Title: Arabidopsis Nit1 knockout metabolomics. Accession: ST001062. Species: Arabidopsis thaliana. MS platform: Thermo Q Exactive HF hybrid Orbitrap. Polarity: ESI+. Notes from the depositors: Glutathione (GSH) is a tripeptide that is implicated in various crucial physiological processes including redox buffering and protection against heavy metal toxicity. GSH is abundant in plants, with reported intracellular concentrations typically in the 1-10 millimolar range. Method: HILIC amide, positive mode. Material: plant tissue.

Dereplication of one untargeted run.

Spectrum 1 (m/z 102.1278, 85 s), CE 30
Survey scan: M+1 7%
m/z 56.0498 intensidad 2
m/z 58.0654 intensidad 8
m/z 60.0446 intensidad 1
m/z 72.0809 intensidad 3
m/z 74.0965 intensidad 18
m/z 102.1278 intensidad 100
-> Fragment formulas: 74.0965 C4H12N+, 72.0809 C4H10N+, 58.0654 C3H8N+. Composition C6H16N+; not identified further. Estimated probability 1.00.

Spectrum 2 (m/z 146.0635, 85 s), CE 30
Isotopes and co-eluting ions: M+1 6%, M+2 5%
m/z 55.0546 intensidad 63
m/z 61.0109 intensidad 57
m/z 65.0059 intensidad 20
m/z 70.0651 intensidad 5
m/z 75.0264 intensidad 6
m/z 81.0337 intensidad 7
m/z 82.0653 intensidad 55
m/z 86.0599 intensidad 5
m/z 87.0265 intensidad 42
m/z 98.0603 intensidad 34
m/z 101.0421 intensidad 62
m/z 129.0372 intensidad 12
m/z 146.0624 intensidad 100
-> Peaks explained: 101.0421 C5H9S+, 98.0603 C5H8NO+, 87.0265 C4H7S+, 82.0653 C5H8N+, 61.0109 C2H5S+, 55.0546 C4H7+. Composition C6H12NOS+; not identified further. Estimated probability 1.00.

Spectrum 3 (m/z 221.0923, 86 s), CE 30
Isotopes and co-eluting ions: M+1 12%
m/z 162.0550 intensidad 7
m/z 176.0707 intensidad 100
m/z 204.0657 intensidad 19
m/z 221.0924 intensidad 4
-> C11H13N2O3+; most likely C11H12N2O3 as [M+H]+. No structure assigned. Estimated probability 0.98.
Ranked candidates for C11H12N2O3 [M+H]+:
0.24 5-hydroxy-l-tryptophan, NC(Cc1c[nH]c2ccc(O)cc12)C(=O)O
0.05 2-(5-methoxy-2-oxo-1,3-dihydroindol-3-yl)acetamide, COc1ccc2c(c1)C(CC(N)=O)C(=O)N2
0.05 2-(6-hydroxy-5-methoxy-1H-indol-3-yl)acetamide, COc1cc2c(CC(N)=O)c[nH]c2cc1O
0.66 other

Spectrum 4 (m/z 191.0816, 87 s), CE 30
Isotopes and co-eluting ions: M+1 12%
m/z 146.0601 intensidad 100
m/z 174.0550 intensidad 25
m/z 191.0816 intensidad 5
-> Composition C10H11N2O2+; not identified further. Class: Indoles and derivatives. Estimated probability 1.00.

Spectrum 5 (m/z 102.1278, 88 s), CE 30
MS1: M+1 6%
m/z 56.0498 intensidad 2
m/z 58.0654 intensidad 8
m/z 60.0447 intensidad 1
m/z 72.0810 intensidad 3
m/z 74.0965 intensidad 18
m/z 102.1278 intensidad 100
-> Main product ions: 74.0965 C4H12N+, 72.0810 C4H10N+, 58.0654 C3H8N+. Composition C6H16N+; not identified further. Class: Organonitrogen compounds. Estimated probability 1.00.

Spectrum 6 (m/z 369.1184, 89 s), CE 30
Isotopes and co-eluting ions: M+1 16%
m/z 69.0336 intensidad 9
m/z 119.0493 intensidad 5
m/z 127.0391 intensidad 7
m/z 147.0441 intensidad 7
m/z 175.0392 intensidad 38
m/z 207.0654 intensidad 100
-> Composition C17H21O9+; not identified further. Class: Cinnamic acids and derivatives. Estimated probability 1.00.

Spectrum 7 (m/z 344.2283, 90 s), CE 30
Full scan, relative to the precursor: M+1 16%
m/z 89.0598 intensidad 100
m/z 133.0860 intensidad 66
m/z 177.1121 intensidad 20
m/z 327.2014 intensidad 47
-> Best structure, with high confidence: heptaethylene glycol, OCCOCCOCCOCCOCCOCCOCCO (C14H30O8, [M+NH4]+). Class: Organooxygen compounds. Estimated probability 0.96.
Ranked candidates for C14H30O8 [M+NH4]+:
0.96 heptaethylene glycol, OCCOCCOCCOCCOCCOCCOCCO
0.04 other

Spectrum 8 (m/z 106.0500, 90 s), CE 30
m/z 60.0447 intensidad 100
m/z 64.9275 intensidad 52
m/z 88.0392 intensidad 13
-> C3H8NO3+; most likely C3H7NO3 as [M+H]+. No structure assigned. Class: Carboxylic acids and derivatives. Estimated probability 0.98.
Ranked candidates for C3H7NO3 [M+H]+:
0.41 SERINE, NC(CO)C(=O)O
0.59 other

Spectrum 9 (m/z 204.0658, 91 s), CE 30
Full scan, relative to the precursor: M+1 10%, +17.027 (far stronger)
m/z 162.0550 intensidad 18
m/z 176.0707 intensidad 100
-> Fragment formulas: 176.0707 C10H10NO2+, 162.0550 C9H8NO2+. Composition C11H10NO3+; not identified further. Estimated probability 1.00.

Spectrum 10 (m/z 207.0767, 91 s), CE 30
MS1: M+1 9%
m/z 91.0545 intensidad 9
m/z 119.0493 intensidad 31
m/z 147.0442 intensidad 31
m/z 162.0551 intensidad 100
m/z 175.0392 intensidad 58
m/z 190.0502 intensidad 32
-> C10H11N2O3+; most likely C10H10N2O3 as [M+H]+. No structure assigned. Estimated probability 0.89.
Ranked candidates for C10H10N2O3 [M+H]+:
0.06 2-amino-2-(5-hydroxy-1H-indol-3-yl)acetic acid, NC(C(=O)O)c1c[nH]c2ccc(O)cc12
0.04 Caroxazone, NC(=O)CN1Cc2ccccc2OC1=O
0.90 other

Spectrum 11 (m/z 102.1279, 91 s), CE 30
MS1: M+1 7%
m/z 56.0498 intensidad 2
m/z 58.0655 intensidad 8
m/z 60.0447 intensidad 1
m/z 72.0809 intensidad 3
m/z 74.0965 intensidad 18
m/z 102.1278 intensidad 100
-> Main product ions: 74.0965 C4H12N+, 72.0809 C4H10N+, 58.0655 C3H8N+. Composition C6H16N+; not identified further. Class: Organonitrogen compounds. Estimated probability 1.00.

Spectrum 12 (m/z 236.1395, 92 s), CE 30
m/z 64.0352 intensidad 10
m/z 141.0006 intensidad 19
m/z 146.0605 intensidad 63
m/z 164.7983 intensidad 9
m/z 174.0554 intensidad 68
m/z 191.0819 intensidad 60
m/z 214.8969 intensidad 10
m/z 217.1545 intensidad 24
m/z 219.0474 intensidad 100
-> Unknown.

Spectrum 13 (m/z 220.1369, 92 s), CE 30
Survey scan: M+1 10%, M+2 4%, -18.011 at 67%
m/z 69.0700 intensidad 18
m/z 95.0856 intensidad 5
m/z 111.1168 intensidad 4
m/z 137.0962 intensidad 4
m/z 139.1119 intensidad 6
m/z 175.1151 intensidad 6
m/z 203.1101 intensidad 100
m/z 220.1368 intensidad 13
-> Fragment formulas: 203.1101 C10H19O2S+, 175.1151 C9H19OS+, 139.1119 C9H15O+, 69.0700 C5H9+. Composition C10H22NO2S+; not identified further. Estimated probability 0.94.

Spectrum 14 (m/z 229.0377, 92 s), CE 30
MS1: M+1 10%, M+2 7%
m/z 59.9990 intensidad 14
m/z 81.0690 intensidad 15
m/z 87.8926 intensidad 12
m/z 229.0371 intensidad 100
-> Composition C10H10KN2O2+; not identified further. This ion alone may not settle the call. Estimated probability 0.98.

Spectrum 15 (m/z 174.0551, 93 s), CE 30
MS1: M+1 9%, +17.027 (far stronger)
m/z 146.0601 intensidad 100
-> Composition C10H8NO2+; not identified further. Estimated probability 1.00.
Ranked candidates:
0.30 (2-oxo-2,3-dihydro-1H-indol-3-yl)acetic acid, O=C(O)CC1C(O)=Nc2ccccc21 as [M+H-H2O]+
0.10 2-quinolinecarboxylic acid, O=C(O)c1ccc2ccccc2n1 as [M+H]+
0.07 N-Phenylmaleimide, O=C1C=CC(=O)N1c1ccccc1 as [M+H]+
0.53 other

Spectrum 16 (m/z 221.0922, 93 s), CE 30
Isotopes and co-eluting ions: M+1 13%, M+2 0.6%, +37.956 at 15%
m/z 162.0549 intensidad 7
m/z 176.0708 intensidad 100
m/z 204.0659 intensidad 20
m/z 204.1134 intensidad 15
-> Composition C11H13N2O3+; not identified further. Estimated probability 1.00.

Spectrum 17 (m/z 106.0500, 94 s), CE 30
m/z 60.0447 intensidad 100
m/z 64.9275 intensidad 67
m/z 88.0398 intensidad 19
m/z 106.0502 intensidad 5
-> C3H8NO3+; most likely C3H7NO3 as [M+H]+. No structure assigned. Estimated probability 0.98.
Ranked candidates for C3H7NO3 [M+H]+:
0.41 SERINE, NC(CO)C(=O)O
0.59 other

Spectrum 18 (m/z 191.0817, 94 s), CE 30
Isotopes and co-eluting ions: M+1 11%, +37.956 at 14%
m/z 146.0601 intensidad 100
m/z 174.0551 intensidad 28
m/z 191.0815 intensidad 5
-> Assigned ions: 174.0551 C10H8NO2+, 146.0601 C9H8NO+. Composition C10H11N2O2+; not identified further. Class: Indoles and derivatives. Estimated probability 1.00.

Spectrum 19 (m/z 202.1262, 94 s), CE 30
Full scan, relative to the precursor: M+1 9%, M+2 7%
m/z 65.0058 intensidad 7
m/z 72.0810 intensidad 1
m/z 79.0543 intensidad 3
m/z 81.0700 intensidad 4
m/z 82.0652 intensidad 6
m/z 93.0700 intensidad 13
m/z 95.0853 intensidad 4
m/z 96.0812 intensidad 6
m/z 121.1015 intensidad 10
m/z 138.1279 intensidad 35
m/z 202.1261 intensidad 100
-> [M+H]+, C10H19NOS, CS(=O)CCCCCCCCC#N, 9-methanesulfinylnonanenitrile [level 2] Isomers are not excluded.

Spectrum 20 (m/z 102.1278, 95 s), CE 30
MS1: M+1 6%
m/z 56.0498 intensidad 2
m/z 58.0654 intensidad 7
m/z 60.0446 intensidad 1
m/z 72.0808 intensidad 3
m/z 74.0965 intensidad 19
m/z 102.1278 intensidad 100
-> C6H16N+; most likely C6H15N as [M+H]+. No structure assigned. Class: Organonitrogen compounds. Estimated probability 0.92.
Ranked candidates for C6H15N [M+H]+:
0.45 Triethylamine, CCN(CC)CC
0.55 other
